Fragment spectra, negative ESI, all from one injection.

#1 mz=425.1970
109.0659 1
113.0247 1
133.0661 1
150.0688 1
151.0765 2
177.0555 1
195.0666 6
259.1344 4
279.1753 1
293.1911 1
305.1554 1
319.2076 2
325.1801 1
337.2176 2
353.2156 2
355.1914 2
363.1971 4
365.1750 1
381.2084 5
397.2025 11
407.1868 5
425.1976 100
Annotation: Ion formula C25H29O6-; adduct and structure open. (p = 1.00).
Assigned peaks: 425.1976 precursor; 407.1868 C25H27O5-; 397.2025 C24H29O5-; 365.1750 C23H25O4-; 363.1971 C24H27O3-; 355.1914 C22H27O4-; 337.2176 C23H29O2-; 325.1801 C21H25O3-; 319.2076 C23H27O-; 305.1554 C21H21O2-; 293.1911 C21H25O-; 279.1753 C20H23O-; 259.1344 C16H19O3-; 195.0666 C10H11O4-; 177.0555 C10H9O3-; 151.0765 C9H11O2-; 133.0661 C9H9O-; 113.0247 C5H5O3-; 109.0659 C7H9O-

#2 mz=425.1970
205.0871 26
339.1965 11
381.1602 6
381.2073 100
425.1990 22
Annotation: Ion C25H29O6-, likely [M-H]- of C25H30O6; structure open. (p = 0.98).
Assigned peaks: 425.1990 precursor; 381.2073 C24H29O4-; 339.1965 C22H27O3-; 205.0871 C12H13O3-

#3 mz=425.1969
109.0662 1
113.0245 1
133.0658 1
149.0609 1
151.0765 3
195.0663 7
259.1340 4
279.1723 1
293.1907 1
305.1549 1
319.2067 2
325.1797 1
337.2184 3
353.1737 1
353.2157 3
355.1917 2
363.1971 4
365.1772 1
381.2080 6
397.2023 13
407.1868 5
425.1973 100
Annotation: Ion formula C25H29O6-; adduct and structure open. (p = 1.00).
Assigned peaks: 425.1973 precursor; 407.1868 C25H27O5-; 397.2023 C24H29O5-; 381.2080 C24H29O4-; 363.1971 C24H27O3-; 355.1917 C22H27O4-; 319.2067 C23H27O-; 305.1549 C21H21O2-; 293.1907 C21H25O-; 259.1340 C16H19O3-; 195.0663 C10H11O4-; 151.0765 C9H11O2-; 149.0609 C9H9O2-; 133.0658 C9H9O-; 113.0245 C5H5O3-; 109.0662 C7H9O-
